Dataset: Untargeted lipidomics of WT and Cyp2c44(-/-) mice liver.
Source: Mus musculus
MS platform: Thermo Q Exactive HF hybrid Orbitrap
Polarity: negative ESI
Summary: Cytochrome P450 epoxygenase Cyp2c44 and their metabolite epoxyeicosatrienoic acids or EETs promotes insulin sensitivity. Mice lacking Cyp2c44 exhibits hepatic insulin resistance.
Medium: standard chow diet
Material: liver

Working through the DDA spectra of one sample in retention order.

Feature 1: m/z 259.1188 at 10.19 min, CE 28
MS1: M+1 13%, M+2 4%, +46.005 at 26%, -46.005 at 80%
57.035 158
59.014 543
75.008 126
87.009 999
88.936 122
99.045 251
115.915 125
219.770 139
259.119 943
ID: Ion formula C12H19O6-; adduct and structure open.
Peaks:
- 259.119: C12H19O6- precursor
- 99.045: C5H7O2-
- 87.009: C3H3O3-
- 75.008: C2H3O3-
- 59.014: C2H3O2-
- 57.035: C3H5O-

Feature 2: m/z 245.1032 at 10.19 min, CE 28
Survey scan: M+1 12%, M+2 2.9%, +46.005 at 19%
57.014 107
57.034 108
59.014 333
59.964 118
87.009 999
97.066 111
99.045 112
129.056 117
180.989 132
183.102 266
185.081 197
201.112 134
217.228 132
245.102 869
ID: Ion formula C11H17O6-; adduct and structure open.
Peaks:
- 245.102: C11H17O6- precursor
- 185.081: C9H13O4-
- 183.102: C10H15O3-
- 129.056: C6H9O3-
- 99.045: C5H7O2-
- 97.066: C6H9O-
- 87.009: C3H3O3-
- 59.014: C2H3O2-
- 57.034: C3H5O-

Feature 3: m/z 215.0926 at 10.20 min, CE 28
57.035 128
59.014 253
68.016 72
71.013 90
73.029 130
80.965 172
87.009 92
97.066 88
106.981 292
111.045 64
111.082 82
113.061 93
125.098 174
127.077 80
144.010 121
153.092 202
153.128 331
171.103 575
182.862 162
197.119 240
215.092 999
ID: Ion formula C10H15O5-; adduct and structure open.
Peaks:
- 215.092: C10H15O5- precursor
- 171.103: C9H15O3-
- 153.092: C9H13O2-
- 127.077: C7H11O2-
- 125.098: C8H13O-
- 113.061: C6H9O2-
- 111.082: C7H11O-
- 111.045: C6H7O2-
- 97.066: C6H9O-
- 87.009: C3H3O3-
- 73.029: C3H5O2-
- 71.013: C3H3O2-
- 59.014: C2H3O2-
- 57.035: C3H5O-

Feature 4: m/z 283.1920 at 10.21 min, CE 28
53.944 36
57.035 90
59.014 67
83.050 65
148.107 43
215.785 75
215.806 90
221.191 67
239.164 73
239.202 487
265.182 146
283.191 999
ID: Ion formula C16H27O4-; adduct and structure open.
Peaks:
- 283.191: C16H27O4- precursor
- 265.182: C16H25O3-
- 239.202: C15H27O2-
- 221.191: C15H25O-
- 83.050: C5H7O-
- 59.014: C2H3O2-
- 57.035: C3H5O-

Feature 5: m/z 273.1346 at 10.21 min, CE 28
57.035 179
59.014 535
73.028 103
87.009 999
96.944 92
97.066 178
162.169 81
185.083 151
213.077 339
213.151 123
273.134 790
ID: Ion formula C13H21O6-; adduct and structure open.
Peaks:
- 273.134: C13H21O6- precursor
- 213.077: C10H13O5-
- 185.083: C9H13O4-
- 97.066: C6H9O-
- 87.009: C3H3O3-
- 59.014: C2H3O2-
- 57.035: C3H5O-

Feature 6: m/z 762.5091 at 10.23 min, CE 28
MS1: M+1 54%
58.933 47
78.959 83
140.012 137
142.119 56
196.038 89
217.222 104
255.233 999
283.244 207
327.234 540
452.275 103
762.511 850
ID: [M-H]- of PE 16:0_22:6, C43H74NO8P (rule-based lipid annotation). Double-bond positions are not determined.
Peaks:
- 762.511: C43H73NO8P- precursor
- 327.234: C22H31O2-
- 283.244: C21H31-
- 255.233: C16H31O2-
- 196.038: C5H11NO5P-
- 140.012: C2H7NO4P-
- 78.959: O3P-

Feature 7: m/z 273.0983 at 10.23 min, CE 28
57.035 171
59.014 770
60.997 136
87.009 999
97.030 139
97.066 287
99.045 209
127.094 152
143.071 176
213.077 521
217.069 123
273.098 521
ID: Ion formula C12H17O7-; adduct and structure open.
Peaks:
- 273.098: C12H17O7- precursor
- 213.077: C10H13O5-
- 143.071: C7H11O3-
- 99.045: C5H7O2-
- 97.066: C6H9O-
- 97.030: C5H5O2-
- 87.009: C3H3O3-
- 59.014: C2H3O2-
- 57.035: C3H5O-

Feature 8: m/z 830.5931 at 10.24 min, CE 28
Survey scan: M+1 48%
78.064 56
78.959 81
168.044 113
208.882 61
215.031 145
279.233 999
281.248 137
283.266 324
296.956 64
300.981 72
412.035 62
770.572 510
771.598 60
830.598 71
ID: [M+HCOO]- of PC 36:2, C44H84NO8P (rule-based lipid annotation). Sum composition; the individual chains are not resolved.
Peaks:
- 830.598: C45H85NO10P- precursor
- 770.572: C43H81NO8P-
- 281.248: C18H33O2-
- 279.233: C18H31O2-
- 168.044: C4H11NO4P-
- 78.959: O3P-

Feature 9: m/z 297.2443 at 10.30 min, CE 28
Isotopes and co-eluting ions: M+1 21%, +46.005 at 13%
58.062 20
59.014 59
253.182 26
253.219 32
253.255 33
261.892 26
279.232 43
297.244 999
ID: Ion formula C18H33O3-; adduct and structure open.
Peaks:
- 297.244: C18H33O3- precursor
- 279.232: C18H31O2-
- 253.255: C17H33O-
- 253.182: C15H25O3-
- 59.014: C2H3O2-

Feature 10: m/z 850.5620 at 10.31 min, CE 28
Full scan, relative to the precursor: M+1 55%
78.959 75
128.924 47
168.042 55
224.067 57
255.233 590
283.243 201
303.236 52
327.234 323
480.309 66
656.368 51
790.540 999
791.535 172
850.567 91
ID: phosphatidylcholine; PC 16:0_22:6; C46H80NO8P; [M+HCOO]-. Double-bond positions are not determined.
Peaks:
- 850.567: C47H81NO10P- precursor
- 790.540: C45H77NO8P-
- 480.309: C23H47NO7P-
- 327.234: C22H31O2-
- 283.243: C21H31-
- 255.233: C16H31O2-
- 78.959: O3P-

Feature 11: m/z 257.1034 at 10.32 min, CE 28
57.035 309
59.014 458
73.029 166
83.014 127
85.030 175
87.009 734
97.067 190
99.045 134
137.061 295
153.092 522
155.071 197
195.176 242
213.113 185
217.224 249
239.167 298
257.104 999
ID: Ion formula C12H17O6-; adduct and structure open.
Peaks:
- 257.104: C12H17O6- precursor
- 213.113: C11H17O4-
- 155.071: C8H11O3-
- 153.092: C9H13O2-
- 137.061: C8H9O2-
- 99.045: C5H7O2-
- 97.067: C6H9O-
- 87.009: C3H3O3-
- 85.030: C4H5O2-
- 83.014: C4H3O2-
- 73.029: C3H5O2-
- 59.014: C2H3O2-
- 57.035: C3H5O-

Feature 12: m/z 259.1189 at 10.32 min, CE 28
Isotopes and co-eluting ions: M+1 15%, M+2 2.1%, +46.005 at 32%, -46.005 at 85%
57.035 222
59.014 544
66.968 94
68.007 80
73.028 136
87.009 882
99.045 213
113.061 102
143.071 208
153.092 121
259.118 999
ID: Ion formula C12H19O6-; adduct and structure open.
Peaks:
- 259.118: C12H19O6- precursor
- 153.092: C9H13O2-
- 143.071: C7H11O3-
- 113.061: C6H9O2-
- 99.045: C5H7O2-
- 87.009: C3H3O3-
- 59.014: C2H3O2-
- 57.035: C3H5O-
